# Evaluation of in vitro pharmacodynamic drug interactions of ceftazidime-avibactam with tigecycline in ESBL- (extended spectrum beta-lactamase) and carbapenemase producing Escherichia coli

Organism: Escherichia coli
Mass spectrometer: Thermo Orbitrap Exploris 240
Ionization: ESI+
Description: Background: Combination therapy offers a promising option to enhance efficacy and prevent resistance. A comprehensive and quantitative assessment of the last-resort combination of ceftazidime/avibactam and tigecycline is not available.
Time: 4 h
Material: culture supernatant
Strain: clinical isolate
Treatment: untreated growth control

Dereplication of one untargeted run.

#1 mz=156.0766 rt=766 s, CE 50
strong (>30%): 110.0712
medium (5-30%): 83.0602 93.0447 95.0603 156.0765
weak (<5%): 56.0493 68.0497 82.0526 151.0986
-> Neutral formula C6H9N3O2 ([M+H]+); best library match histidine, SMILES NC(Cc1cnc[nH]1)C(=O)O. Compound class: Organic acids and derivatives > Carboxylic acids and derivatives.
Assigned peaks: m/z 156.0765 C6H10N3O2+ precursor | m/z 110.0712 C5H8N3+ histidine immonium | m/z 95.0603 C5H7N2+ | m/z 93.0447 C5H5N2+ | m/z 83.0602 C4H7N2+ (piece *Cc1cnc[nH]1) | m/z 68.0497 C4H6N+ | m/z 56.0493 C3H6N+

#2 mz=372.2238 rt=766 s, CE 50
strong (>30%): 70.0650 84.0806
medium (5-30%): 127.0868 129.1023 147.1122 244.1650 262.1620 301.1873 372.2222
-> C16H30N5O5+; most likely C16H29N5O5 as [M+H]+. No structure assigned. Likely class: Polypeptides. Estimated probability 0.99.
Assigned peaks: m/z 372.2222 C16H30N5O5+ precursor | m/z 301.1873 C13H25N4O4+ | m/z 244.1650 C11H22N3O3+ | m/z 147.1122 C6H15N2O2+ | m/z 129.1023 C6H13N2O+ | m/z 127.0868 C6H11N2O+ | m/z 84.0806 C5H10N+ | m/z 70.0650 C4H8N+
Possible structures for C16H29N5O5 [M+H]+ (probability): CC(N)C(=O)NCC(=O)N1CCCC1C(=O)NC(CCCCN)C(=O)O (in silico), p=0.23 | other, p=0.77

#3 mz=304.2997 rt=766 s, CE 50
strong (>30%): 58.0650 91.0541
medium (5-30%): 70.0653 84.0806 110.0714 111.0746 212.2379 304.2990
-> Benzododecinium, CCCCCCCCCCCC[N+](C)(C)Cc1ccccc1 or a close isomer (C21H38N, [M]+). Likely class: Benzene and substituted derivatives. Estimated probability 0.96.
Assigned peaks: m/z 304.2990 C21H38N+ precursor | m/z 212.2379 C14H30N+ | m/z 91.0541 C7H7+ | m/z 84.0806 C5H10N+ | m/z 70.0653 C4H8N+ | m/z 58.0650 C3H8N+
Possible structures for C21H38N [M]+ (probability): Benzododecinium, CCCCCCCCCCCC[N+](C)(C)Cc1ccccc1, p=0.96 | other, p=0.04

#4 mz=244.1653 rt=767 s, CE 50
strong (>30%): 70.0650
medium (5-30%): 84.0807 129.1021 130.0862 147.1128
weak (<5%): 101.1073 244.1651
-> The ion is C11H22N3O3+. Likely class: Carboxylic acids and derivatives. Estimated probability 1.00.
Assigned peaks: m/z 244.1651 C11H22N3O3+ precursor | m/z 147.1128 C6H15N2O2+ | m/z 130.0862 C6H12NO2+ | m/z 129.1021 C6H13N2O+ | m/z 84.0807 C5H10N+ | m/z 70.0650 C4H8N+

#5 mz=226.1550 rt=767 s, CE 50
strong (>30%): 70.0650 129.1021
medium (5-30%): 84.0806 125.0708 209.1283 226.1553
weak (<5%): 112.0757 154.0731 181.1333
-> The ion is C11H20N3O2+. Likely class: Carboxylic acids and derivatives. Estimated probability 1.00.
Assigned peaks: m/z 226.1553 C11H20N3O2+ precursor | m/z 209.1283 C11H17N2O2+ | m/z 129.1021 C6H13N2O+ | m/z 125.0708 C6H9N2O+ | m/z 84.0806 C5H10N+ | m/z 70.0650 C4H8N+

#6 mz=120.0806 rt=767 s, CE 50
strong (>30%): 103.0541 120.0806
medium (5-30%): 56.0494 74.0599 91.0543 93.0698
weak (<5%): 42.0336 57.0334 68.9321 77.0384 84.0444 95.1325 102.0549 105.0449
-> The ion is C8H10N+. Possibly formed in the source. Estimated probability 1.00.
Assigned peaks: m/z 120.0806 C8H10N+ precursor | m/z 103.0541 C8H7+ | m/z 93.0698 C7H9+ | m/z 91.0543 C7H7+ | m/z 77.0384 C6H5+ | m/z 56.0494 C3H6N+

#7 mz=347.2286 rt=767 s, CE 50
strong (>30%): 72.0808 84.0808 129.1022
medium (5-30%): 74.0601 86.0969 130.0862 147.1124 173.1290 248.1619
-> C15H31N4O5+; most likely C15H30N4O5 as [M+H]+. No structure assigned. Likely class: Polypeptides. Estimated probability 0.98.
Assigned peaks: m/z 173.1290 C8H17N2O2+ | m/z 147.1124 C6H15N2O2+ | m/z 130.0862 C6H12NO2+ | m/z 129.1022 C6H13N2O+ | m/z 86.0969 C5H12N+ | m/z 84.0808 C5H10N+ | m/z 74.0601 C3H8NO+ | m/z 72.0808 C4H10N+
Possible structures for C15H30N4O5 [M+H]+ (probability): threonylvalyllysine, CC(C)C(NC(=O)C(N)C(C)O)C(=O)NC(CCCCN)C(=O)O, p=0.49 | other, p=0.51

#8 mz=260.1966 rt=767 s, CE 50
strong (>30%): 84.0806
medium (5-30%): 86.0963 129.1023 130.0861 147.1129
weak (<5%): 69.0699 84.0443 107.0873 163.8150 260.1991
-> C12H25N3O3, seen as [M+H]+. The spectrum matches H-Lys-Leu-OH, CC(C)CC(NC(=O)C(N)CCCCN)C(=O)O (MSI level 2). Ambiguous: Lysyl-Isoleucine (CCC(C)C(NC(=O)C(N)CCCCN)C(=O)O) fits too. Compound class: Organic acids and derivatives / Carboxylic acids and derivatives.
Assigned peaks: m/z 260.1991 C12H26N3O3+ precursor | m/z 147.1129 C6H15N2O2+ | m/z 130.0861 C6H12NO2+ | m/z 129.1023 C6H13N2O+ | m/z 86.0963 C5H12N+ | m/z 84.0806 C5H10N+

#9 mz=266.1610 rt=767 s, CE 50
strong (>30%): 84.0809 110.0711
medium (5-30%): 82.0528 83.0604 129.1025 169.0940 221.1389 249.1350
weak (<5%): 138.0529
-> The ion is C12H20N5O2+. Likely class: Carboxylic acids and derivatives. Estimated probability 0.95.
Assigned peaks: m/z 249.1350 C12H17N4O2+ | m/z 129.1025 C6H13N2O+ | m/z 110.0711 C5H8N3+ | m/z 84.0809 C5H10N+ | m/z 83.0604 C4H7N2+

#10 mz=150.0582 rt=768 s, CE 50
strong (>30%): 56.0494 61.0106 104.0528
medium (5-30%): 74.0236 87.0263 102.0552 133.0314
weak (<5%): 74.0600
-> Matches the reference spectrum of Methionine. Formula C5H11NO2S, ion [M+H]+, structure CSCCC(N)C(=O)O. (Organic acids and derivatives > Carboxylic acids and derivatives).
Assigned peaks: m/z 133.0314 C5H9O2S+ | m/z 104.0528 C4H10NS+ | m/z 102.0552 C4H8NO2+ | m/z 87.0263 C4H7S+ | m/z 74.0600 C3H8NO+ | m/z 74.0236 C2H4NO2+ | m/z 61.0106 C2H5S+ | m/z 56.0494 C3H6N+

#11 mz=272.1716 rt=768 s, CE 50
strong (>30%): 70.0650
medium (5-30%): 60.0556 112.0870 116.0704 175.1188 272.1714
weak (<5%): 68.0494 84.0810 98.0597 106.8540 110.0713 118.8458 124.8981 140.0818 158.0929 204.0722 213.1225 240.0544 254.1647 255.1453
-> C11H22N5O3+; most likely C11H21N5O3 as [M+H]+. No structure assigned. Likely class: Carboxylic acids and derivatives. Estimated probability 0.99.
Assigned peaks: m/z 272.1714 C11H22N5O3+ precursor | m/z 255.1453 C11H19N4O3+ | m/z 175.1188 C6H15N4O2+ | m/z 116.0704 C5H10NO2+ | m/z 112.0870 C5H10N3+ | m/z 70.0650 C4H8N+
Possible structures for C11H21N5O3 [M+H]+ (probability): NC(N)=NCCCC(N)C(=O)N1CCCC1C(=O)O, p=0.40 | Prolylarginine, N=C(N)NCCCC(NC(=O)C1CCCN1)C(=O)O, p=0.07 | other, p=0.53

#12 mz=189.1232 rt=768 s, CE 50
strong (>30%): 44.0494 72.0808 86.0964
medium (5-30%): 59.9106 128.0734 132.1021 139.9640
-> The ion is C8H17N2O3+. Likely class: Carboxylic acids and derivatives. Possibly formed in the source. Estimated probability 1.00.
Assigned peaks: m/z 132.1021 C6H14NO2+ | m/z 86.0964 C5H12N+ | m/z 72.0808 C4H10N+ | m/z 44.0494 C2H6N+
